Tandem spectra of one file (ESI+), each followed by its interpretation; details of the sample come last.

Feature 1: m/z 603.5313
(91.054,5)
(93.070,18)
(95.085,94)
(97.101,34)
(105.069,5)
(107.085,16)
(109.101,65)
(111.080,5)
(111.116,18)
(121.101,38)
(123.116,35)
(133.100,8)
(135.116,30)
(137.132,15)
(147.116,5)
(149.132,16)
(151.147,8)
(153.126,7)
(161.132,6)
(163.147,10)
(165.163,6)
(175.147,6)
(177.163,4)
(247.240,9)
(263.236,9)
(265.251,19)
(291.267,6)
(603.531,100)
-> Likely formula C39H72O5 ([M+H-H2O]+, ion C39H71O4+). Likely class: Glycerolipids. RT 2742 s.
Peak formulas, by exact mass: 603.531: C39H71O4+ (precursor); 291.267: C20H35O+; 265.251: C18H33O+; 263.236: C18H31O+; 247.240: C18H31+; 177.163: C13H21+; 175.147: C13H19+; 165.163: C12H21+; 163.147: C12H19+; 161.132: C12H17+; 153.126: C10H17O+; 151.147: C11H19+; 149.132: C11H17+; 147.116: C11H15+; 137.132: C10H17+; 135.116: C10H15+; 133.100: C10H13+; 123.116: C9H15+; 121.101: C9H13+; 111.116: C8H15+; 111.080: C7H11O+; 109.101: C8H13+; 107.085: C8H11+; 105.069: C8H9+; 97.101: C7H13+; 95.085: C7H11+; 93.070: C7H9+; 91.054: C7H7+

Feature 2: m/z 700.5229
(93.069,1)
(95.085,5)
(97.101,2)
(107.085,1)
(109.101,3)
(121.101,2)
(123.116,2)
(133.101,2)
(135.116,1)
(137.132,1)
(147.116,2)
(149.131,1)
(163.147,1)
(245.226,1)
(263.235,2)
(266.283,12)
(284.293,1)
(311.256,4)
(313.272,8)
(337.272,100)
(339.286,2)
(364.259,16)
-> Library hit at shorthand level: PE O-34:3 | C39H74NO7P | [M+H]+. Sum composition; the individual chains are not resolved. Belongs to ether phosphatidylethanolamine. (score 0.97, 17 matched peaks). RT 3178 s.
Peak formulas, by exact mass: 364.259: C18H39NO4P+; 337.272: C21H37O3+; 313.272: C19H37O3+; 311.256: C19H35O3+; 284.293: C18H38NO+; 266.283: C18H36N+; 263.235: C18H31O+; 245.226: C18H29+; 163.147: C12H19+; 149.131: C11H17+; 147.116: C11H15+; 137.132: C10H17+; 135.116: C10H15+; 133.101: C10H13+; 123.116: C9H15+; 121.101: C9H13+; 109.101: C8H13+; 107.085: C8H11+; 97.101: C7H13+; 95.085: C7H11+; 93.069: C7H9+

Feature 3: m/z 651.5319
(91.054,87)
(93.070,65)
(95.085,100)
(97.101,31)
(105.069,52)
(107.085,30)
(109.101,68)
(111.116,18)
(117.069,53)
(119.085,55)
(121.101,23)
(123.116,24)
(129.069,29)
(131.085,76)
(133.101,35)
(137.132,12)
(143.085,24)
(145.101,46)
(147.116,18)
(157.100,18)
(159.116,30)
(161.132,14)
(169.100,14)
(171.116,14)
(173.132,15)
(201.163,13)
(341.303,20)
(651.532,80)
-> Likely formula C43H72O5 ([M+H-H2O]+, ion C43H71O4+). Likely class: Glycerolipids. RT 2709 s.
Peak formulas, by exact mass: 651.532: C43H71O4+ (precursor); 341.303: C21H41O3+; 201.163: C15H21+; 173.132: C13H17+; 171.116: C13H15+; 169.100: C13H13+; 161.132: C12H17+; 159.116: C12H15+; 157.100: C12H13+; 147.116: C11H15+; 145.101: C11H13+; 143.085: C11H11+; 137.132: C10H17+; 133.101: C10H13+; 131.085: C10H11+; 129.069: C10H9+; 123.116: C9H15+; 121.101: C9H13+; 119.085: C9H11+; 117.069: C9H9+; 111.116: C8H15+; 109.101: C8H13+; 107.085: C8H11+; 105.069: C8H9+; 97.101: C7H13+; 95.085: C7H11+; 93.070: C7H9+; 91.054: C7H7+

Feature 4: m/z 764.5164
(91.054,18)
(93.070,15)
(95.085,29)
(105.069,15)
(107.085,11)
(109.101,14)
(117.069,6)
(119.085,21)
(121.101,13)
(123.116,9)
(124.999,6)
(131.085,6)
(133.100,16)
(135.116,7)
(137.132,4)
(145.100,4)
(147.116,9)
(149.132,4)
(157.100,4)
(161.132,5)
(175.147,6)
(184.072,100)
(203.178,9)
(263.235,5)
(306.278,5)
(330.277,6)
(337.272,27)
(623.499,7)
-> Ion formula C43H75NO8P+; adduct and structure open. Likely class: Glycerophospholipids. RT 2789 s.
Peak formulas, by exact mass: 337.272: C21H37O3+; 330.277: C22H36NO+; 306.278: C20H36NO+; 263.235: C18H31O+; 203.178: C15H23+; 184.072: C5H15NO4P+; 175.147: C13H19+; 161.132: C12H17+; 149.132: C11H17+; 147.116: C11H15+; 145.100: C11H13+; 135.116: C10H15+; 133.100: C10H13+; 131.085: C10H11+; 124.999: C2H6O4P+; 123.116: C9H15+; 121.101: C9H13+; 119.085: C9H11+; 117.069: C9H9+; 109.101: C8H13+; 107.085: C8H11+; 105.069: C8H9+; 95.085: C7H11+; 93.070: C7H9+; 91.054: C7H7+

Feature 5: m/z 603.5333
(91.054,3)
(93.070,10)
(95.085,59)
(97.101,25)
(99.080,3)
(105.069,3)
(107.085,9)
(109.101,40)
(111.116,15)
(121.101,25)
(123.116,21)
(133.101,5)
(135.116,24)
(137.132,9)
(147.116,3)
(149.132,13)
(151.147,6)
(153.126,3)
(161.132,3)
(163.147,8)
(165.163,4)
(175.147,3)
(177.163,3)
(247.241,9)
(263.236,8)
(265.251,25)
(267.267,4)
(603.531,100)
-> Likely formula C39H72O5 ([M+H-H2O]+, ion C39H71O4+). Likely class: Glycerolipids. RT 2679 s.
Peak formulas, by exact mass: 603.531: C39H71O4+ (precursor); 267.267: C18H35O+; 265.251: C18H33O+; 263.236: C18H31O+; 247.241: C18H31+; 177.163: C13H21+; 175.147: C13H19+; 165.163: C12H21+; 163.147: C12H19+; 161.132: C12H17+; 153.126: C10H17O+; 151.147: C11H19+; 149.132: C11H17+; 147.116: C11H15+; 137.132: C10H17+; 135.116: C10H15+; 133.101: C10H13+; 123.116: C9H15+; 121.101: C9H13+; 111.116: C8H15+; 109.101: C8H13+; 107.085: C8H11+; 105.069: C8H9+; 99.080: C6H11O+; 97.101: C7H13+; 95.085: C7H11+; 93.070: C7H9+; 91.054: C7H7+

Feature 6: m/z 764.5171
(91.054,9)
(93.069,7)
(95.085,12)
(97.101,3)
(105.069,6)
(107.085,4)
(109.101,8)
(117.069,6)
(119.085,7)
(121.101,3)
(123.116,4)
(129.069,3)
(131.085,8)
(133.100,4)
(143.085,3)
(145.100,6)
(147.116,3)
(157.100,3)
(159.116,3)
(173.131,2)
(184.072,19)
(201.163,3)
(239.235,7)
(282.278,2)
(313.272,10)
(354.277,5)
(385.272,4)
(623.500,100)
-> Ion formula C43H75NO8P+; adduct and structure open. Likely class: Glycerophospholipids. RT 2945 s.
Peak formulas, by exact mass: 623.500: C41H67O4+ loss of C2H8NO4P; 313.272: C19H37O3+; 239.235: C16H31O+; 184.072: C5H15NO4P+; 145.100: C11H13+; 133.100: C10H13+; 131.085: C10H11+; 123.116: C9H15+; 119.085: C9H11+; 117.069: C9H9+; 109.101: C8H13+; 107.085: C8H11+; 105.069: C8H9+; 95.085: C7H11+; 93.069: C7H9+; 91.054: C7H7+

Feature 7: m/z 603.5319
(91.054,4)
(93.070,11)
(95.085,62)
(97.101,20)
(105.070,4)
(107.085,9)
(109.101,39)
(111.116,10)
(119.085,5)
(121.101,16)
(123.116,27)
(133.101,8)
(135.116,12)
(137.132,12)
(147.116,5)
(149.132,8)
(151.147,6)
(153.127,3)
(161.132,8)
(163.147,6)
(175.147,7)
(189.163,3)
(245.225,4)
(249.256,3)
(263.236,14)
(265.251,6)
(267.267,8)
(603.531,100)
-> Likely formula C39H72O5 ([M+H-H2O]+, ion C39H71O4+). Likely class: Glycerolipids. RT 2810 s.
Peak formulas, by exact mass: 603.531: C39H71O4+ (precursor); 267.267: C18H35O+; 265.251: C18H33O+; 263.236: C18H31O+; 249.256: C18H33+; 245.225: C18H29+; 189.163: C14H21+; 175.147: C13H19+; 163.147: C12H19+; 161.132: C12H17+; 153.127: C10H17O+; 151.147: C11H19+; 149.132: C11H17+; 147.116: C11H15+; 137.132: C10H17+; 135.116: C10H15+; 133.101: C10H13+; 123.116: C9H15+; 121.101: C9H13+; 119.085: C9H11+; 111.116: C8H15+; 109.101: C8H13+; 107.085: C8H11+; 105.070: C8H9+; 97.101: C7H13+; 95.085: C7H11+; 93.070: C7H9+; 91.054: C7H7+

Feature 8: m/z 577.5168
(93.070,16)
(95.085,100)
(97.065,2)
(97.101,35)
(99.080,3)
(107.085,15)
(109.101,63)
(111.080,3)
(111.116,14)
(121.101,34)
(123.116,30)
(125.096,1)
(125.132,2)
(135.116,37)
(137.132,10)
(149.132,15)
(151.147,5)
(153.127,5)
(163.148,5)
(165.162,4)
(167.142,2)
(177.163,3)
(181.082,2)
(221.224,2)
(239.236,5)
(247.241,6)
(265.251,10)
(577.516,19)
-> Ion formula C37H69O4+; adduct and structure open. Likely class: Glycerolipids. RT 2578 s.
Peak formulas, by exact mass: 577.516: C37H69O4+ (precursor); 265.251: C18H33O+; 247.241: C18H31+; 239.236: C16H31O+; 165.162: C12H21+; 163.148: C12H19+; 153.127: C10H17O+; 151.147: C11H19+; 149.132: C11H17+; 137.132: C10H17+; 135.116: C10H15+; 123.116: C9H15+; 121.101: C9H13+; 111.116: C8H15+; 109.101: C8H13+; 107.085: C8H11+; 97.101: C7H13+; 95.085: C7H11+; 93.070: C7H9+

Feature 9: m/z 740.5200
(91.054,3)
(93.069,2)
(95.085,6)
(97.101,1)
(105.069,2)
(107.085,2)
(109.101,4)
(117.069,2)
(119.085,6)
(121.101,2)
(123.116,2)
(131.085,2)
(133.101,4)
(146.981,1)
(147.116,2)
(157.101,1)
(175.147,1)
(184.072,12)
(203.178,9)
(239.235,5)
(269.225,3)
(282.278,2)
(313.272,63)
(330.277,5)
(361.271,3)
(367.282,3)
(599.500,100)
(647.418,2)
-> Ion formula C41H75NO8P+; adduct and structure open. Likely class: Glycerophospholipids. RT 3122 s.
Peak formulas, by exact mass: 599.500: C39H67O4+ loss of C2H8NO4P; 330.277: C22H36NO+; 313.272: C19H37O3+; 239.235: C16H31O+; 203.178: C15H23+; 184.072: C5H15NO4P+; 119.085: C9H11+; 109.101: C8H13+; 95.085: C7H11+

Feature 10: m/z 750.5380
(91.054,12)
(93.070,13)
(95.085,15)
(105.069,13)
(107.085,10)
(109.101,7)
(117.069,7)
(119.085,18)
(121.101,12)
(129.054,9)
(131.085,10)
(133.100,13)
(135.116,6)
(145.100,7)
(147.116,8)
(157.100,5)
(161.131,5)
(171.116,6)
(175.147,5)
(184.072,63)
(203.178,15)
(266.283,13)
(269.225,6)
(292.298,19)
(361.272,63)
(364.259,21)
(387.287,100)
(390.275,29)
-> Ion formula C43H77NO7P+; adduct and structure open. Likely class: Glycerophospholipids. RT 3201 s.
Peak formulas, by exact mass: 390.275: C20H41NO4P+; 387.287: C25H39O3+; 364.259: C18H39NO4P+; 361.272: C23H37O3+; 292.298: C20H38N+; 269.225: C20H29+; 266.283: C18H36N+; 203.178: C15H23+; 184.072: C5H15NO4P+; 175.147: C13H19+; 171.116: C13H15+; 161.131: C12H17+; 157.100: C12H13+; 147.116: C11H15+; 145.100: C11H13+; 135.116: C10H15+; 133.100: C10H13+; 131.085: C10H11+; 129.054: C6H9O3+; 121.101: C9H13+; 119.085: C9H11+; 117.069: C9H9+; 109.101: C8H13+; 107.085: C8H11+; 105.069: C8H9+; 95.085: C7H11+; 93.070: C7H9+; 91.054: C7H7+

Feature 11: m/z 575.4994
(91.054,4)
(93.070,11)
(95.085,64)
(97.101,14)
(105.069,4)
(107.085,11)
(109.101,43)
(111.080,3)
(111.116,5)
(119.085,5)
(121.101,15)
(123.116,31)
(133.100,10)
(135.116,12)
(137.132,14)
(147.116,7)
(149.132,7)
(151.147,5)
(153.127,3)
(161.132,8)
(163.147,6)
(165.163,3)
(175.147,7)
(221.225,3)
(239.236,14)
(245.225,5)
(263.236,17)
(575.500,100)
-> Ion formula C37H67O4+; adduct and structure open. Likely class: Glycerolipids. RT 3037 s.
Peak formulas, by exact mass: 575.500: C37H67O4+ (precursor); 263.236: C18H31O+; 245.225: C18H29+; 239.236: C16H31O+; 221.225: C16H29+; 175.147: C13H19+; 165.163: C12H21+; 163.147: C12H19+; 161.132: C12H17+; 153.127: C10H17O+; 151.147: C11H19+; 149.132: C11H17+; 147.116: C11H15+; 137.132: C10H17+; 135.116: C10H15+; 133.100: C10H13+; 123.116: C9H15+; 121.101: C9H13+; 119.085: C9H11+; 111.116: C8H15+; 109.101: C8H13+; 107.085: C8H11+; 105.069: C8H9+; 97.101: C7H13+; 95.085: C7H11+; 93.070: C7H9+; 91.054: C7H7+

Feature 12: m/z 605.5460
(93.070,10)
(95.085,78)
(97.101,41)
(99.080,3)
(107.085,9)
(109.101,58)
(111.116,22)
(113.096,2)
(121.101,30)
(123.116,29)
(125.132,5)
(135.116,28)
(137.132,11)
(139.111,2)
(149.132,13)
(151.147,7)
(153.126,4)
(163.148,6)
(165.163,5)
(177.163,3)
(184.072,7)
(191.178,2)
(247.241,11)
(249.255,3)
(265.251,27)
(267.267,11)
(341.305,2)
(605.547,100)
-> Likely formula C39H74O5 ([M+H-H2O]+, ion C39H73O4+). Likely class: Glycerolipids. RT 2974 s.
Peak formulas, by exact mass: 605.547: C39H73O4+ (precursor); 267.267: C18H35O+; 265.251: C18H33O+; 247.241: C18H31+; 165.163: C12H21+; 163.148: C12H19+; 153.126: C10H17O+; 151.147: C11H19+; 149.132: C11H17+; 137.132: C10H17+; 135.116: C10H15+; 125.132: C9H17+; 123.116: C9H15+; 121.101: C9H13+; 111.116: C8H15+; 109.101: C8H13+; 107.085: C8H11+; 97.101: C7H13+; 95.085: C7H11+; 93.070: C7H9+

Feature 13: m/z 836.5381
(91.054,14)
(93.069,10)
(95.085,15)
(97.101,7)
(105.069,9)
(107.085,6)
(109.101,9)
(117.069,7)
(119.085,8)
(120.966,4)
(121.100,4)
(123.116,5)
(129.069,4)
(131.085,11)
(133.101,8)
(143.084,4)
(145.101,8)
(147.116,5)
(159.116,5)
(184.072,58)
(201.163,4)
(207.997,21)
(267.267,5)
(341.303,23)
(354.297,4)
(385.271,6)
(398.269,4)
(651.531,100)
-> phosphatidylserine; PS 40:6; C46H78NO10P; [M+H]+. RT 2740 s.
Peak formulas, by exact mass: 398.269: C25H36NO3+; 354.297: C21H40NO3+; 341.303: C21H41O3+; 267.267: C18H35O+; 159.116: C12H15+; 147.116: C11H15+; 145.101: C11H13+; 133.101: C10H13+; 131.085: C10H11+; 129.069: C10H9+; 123.116: C9H15+; 119.085: C9H11+; 117.069: C9H9+; 109.101: C8H13+; 107.085: C8H11+; 105.069: C8H9+; 97.101: C7H13+; 95.085: C7H11+; 93.069: C7H9+; 91.054: C7H7+

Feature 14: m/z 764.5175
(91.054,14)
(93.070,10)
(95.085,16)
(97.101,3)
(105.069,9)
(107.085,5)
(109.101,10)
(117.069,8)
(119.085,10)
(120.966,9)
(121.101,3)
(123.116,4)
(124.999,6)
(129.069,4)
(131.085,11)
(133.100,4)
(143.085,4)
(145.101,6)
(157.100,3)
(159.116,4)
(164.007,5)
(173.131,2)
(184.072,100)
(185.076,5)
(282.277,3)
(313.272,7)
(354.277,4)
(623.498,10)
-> Ion formula C43H75NO8P+; adduct and structure open. Likely class: Glycerophospholipids. RT 3008 s.
Peak formulas, by exact mass: 313.272: C19H37O3+; 184.072: C5H15NO4P+; 159.116: C12H15+; 145.101: C11H13+; 133.100: C10H13+; 131.085: C10H11+; 129.069: C10H9+; 124.999: C2H6O4P+; 119.085: C9H11+; 117.069: C9H9+; 109.101: C8H13+; 107.085: C8H11+; 105.069: C8H9+; 95.085: C7H11+; 93.070: C7H9+; 91.054: C7H7+

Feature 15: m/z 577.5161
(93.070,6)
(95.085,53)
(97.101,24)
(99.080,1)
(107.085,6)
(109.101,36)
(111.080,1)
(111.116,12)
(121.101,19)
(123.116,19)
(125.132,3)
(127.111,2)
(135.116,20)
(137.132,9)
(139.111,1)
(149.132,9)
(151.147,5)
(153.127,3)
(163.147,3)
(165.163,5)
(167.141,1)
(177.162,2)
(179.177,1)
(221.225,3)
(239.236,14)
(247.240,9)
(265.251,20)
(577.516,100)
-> Ion formula C37H69O4+; adduct and structure open. Likely class: Glycerolipids. RT 2700 s.
Peak formulas, by exact mass: 577.516: C37H69O4+ (precursor); 265.251: C18H33O+; 247.240: C18H31+; 239.236: C16H31O+; 221.225: C16H29+; 165.163: C12H21+; 163.147: C12H19+; 153.127: C10H17O+; 151.147: C11H19+; 149.132: C11H17+; 137.132: C10H17+; 135.116: C10H15+; 125.132: C9H17+; 123.116: C9H15+; 121.101: C9H13+; 111.116: C8H15+; 109.101: C8H13+; 107.085: C8H11+; 97.101: C7H13+; 95.085: C7H11+; 93.070: C7H9+

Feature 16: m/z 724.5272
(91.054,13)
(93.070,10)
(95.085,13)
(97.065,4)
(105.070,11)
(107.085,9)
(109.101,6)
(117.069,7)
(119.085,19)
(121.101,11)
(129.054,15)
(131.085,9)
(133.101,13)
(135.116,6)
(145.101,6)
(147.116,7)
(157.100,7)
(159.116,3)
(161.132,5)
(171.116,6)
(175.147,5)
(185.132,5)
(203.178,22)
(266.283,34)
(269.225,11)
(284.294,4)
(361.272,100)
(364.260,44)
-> Ion formula C41H75NO7P+; adduct and structure open. Likely class: Glycerophospholipids. RT 3130 s.
Peak formulas, by exact mass: 364.260: C18H39NO4P+; 361.272: C23H37O3+; 269.225: C20H29+; 266.283: C18H36N+; 203.178: C15H23+; 185.132: C14H17+; 175.147: C13H19+; 171.116: C13H15+; 161.132: C12H17+; 157.100: C12H13+; 147.116: C11H15+; 145.101: C11H13+; 135.116: C10H15+; 133.101: C10H13+; 131.085: C10H11+; 129.054: C6H9O3+; 121.101: C9H13+; 119.085: C9H11+; 117.069: C9H9+; 109.101: C8H13+; 107.085: C8H11+; 105.070: C8H9+; 97.065: C6H9O+; 95.085: C7H11+; 93.070: C7H9+; 91.054: C7H7+

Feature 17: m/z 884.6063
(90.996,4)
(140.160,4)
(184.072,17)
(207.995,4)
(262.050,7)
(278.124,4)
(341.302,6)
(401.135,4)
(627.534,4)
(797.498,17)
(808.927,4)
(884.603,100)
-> Level 3: PC 44:9 | C52H86NO8P | [M+H]+. RT 2778 s.
Peak formulas, by exact mass: 884.603: C52H87NO8P+ (precursor); 627.534: C41H71O4+; 341.302: C21H41O3+; 184.072: C5H15NO4P+

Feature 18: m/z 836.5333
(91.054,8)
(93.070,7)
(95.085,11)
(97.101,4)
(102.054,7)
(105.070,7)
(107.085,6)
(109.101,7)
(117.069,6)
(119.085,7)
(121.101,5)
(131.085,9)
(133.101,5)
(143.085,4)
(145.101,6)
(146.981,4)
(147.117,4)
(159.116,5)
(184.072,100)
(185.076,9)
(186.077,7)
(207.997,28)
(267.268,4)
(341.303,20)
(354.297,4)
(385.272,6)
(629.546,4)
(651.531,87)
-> [M+H]+ of PS 40:6, C46H78NO10P. RT 2871 s.
Peak formulas, by exact mass: 629.546: C41H73O4+; 385.272: C25H37O3+; 341.303: C21H41O3+; 184.072: C5H15NO4P+; 159.116: C12H15+; 147.117: C11H15+; 145.101: C11H13+; 143.085: C11H11+; 133.101: C10H13+; 131.085: C10H11+; 121.101: C9H13+; 119.085: C9H11+; 117.069: C9H9+; 109.101: C8H13+; 107.085: C8H11+; 105.070: C8H9+; 102.054: C4H8NO2+; 97.101: C7H13+; 95.085: C7H11+; 93.070: C7H9+; 91.054: C7H7+

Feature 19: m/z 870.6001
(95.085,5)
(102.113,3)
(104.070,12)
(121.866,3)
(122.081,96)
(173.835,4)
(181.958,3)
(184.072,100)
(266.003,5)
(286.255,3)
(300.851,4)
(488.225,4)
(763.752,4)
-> Precursor ion composition C51H85NO8P+; no structure assigned. RT 2632 s.
Peak formulas, by exact mass: 184.072: C5H15NO4P+; 122.081: C4H12NO3+; 104.070: C4H10NO2+; 95.085: C7H11+

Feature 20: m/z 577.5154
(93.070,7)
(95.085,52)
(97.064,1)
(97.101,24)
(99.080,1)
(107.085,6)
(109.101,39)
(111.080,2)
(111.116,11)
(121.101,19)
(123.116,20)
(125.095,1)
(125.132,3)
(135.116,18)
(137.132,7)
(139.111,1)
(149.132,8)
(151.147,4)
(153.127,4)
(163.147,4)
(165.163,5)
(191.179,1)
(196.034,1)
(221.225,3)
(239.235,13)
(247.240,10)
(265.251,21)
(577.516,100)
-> Ion formula C37H69O4+; adduct and structure open. Likely class: Glycerolipids. RT 2634 s.
Peak formulas, by exact mass: 577.516: C37H69O4+ (precursor); 265.251: C18H33O+; 247.240: C18H31+; 239.235: C16H31O+; 221.225: C16H29+; 165.163: C12H21+; 163.147: C12H19+; 153.127: C10H17O+; 151.147: C11H19+; 149.132: C11H17+; 137.132: C10H17+; 135.116: C10H15+; 125.132: C9H17+; 123.116: C9H15+; 121.101: C9H13+; 111.116: C8H15+; 109.101: C8H13+; 107.085: C8H11+; 97.101: C7H13+; 95.085: C7H11+; 93.070: C7H9+

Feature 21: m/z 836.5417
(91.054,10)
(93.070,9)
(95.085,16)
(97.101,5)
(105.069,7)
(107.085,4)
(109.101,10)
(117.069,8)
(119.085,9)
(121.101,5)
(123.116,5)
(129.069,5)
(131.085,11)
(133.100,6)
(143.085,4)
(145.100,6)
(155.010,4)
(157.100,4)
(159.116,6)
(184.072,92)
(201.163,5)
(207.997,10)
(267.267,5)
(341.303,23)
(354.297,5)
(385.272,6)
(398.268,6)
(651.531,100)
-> PS 40:6, C46H78NO10P, [M+H]+; phosphatidylserine by its class-specific fragments. Only the total of carbons and double bonds is known. RT 2682 s.
Peak formulas, by exact mass: 398.268: C25H36NO3+; 354.297: C21H40NO3+; 341.303: C21H41O3+; 267.267: C18H35O+; 201.163: C15H21+; 159.116: C12H15+; 145.100: C11H13+; 133.100: C10H13+; 131.085: C10H11+; 129.069: C10H9+; 123.116: C9H15+; 121.101: C9H13+; 119.085: C9H11+; 117.069: C9H9+; 109.101: C8H13+; 107.085: C8H11+; 105.069: C8H9+; 97.101: C7H13+; 95.085: C7H11+; 93.070: C7H9+; 91.054: C7H7+

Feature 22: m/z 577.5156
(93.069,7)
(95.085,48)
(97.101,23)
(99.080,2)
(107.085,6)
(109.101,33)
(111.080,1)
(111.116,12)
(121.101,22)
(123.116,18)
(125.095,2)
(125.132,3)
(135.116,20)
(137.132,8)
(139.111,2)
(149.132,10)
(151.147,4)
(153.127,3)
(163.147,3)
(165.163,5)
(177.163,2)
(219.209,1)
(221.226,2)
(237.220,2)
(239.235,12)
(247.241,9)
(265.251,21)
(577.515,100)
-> Ion formula C37H69O4+; adduct and structure open. Likely class: Glycerolipids. RT 2770 s.
Peak formulas, by exact mass: 577.515: C37H69O4+ (precursor); 265.251: C18H33O+; 247.241: C18H31+; 239.235: C16H31O+; 221.226: C16H29+; 165.163: C12H21+; 163.147: C12H19+; 153.127: C10H17O+; 151.147: C11H19+; 149.132: C11H17+; 139.111: C9H15O+; 137.132: C10H17+; 135.116: C10H15+; 125.132: C9H17+; 123.116: C9H15+; 121.101: C9H13+; 111.116: C8H15+; 109.101: C8H13+; 107.085: C8H11+; 97.101: C7H13+; 95.085: C7H11+; 93.069: C7H9+

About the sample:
Sample origin: Mus musculus
MS platform: LTQ Orbitrap Velos
Sample: material: lung; time: 1 days; method: lipidomics LC-MS/MS positive mode, LTQ Orbitrap Velos
Data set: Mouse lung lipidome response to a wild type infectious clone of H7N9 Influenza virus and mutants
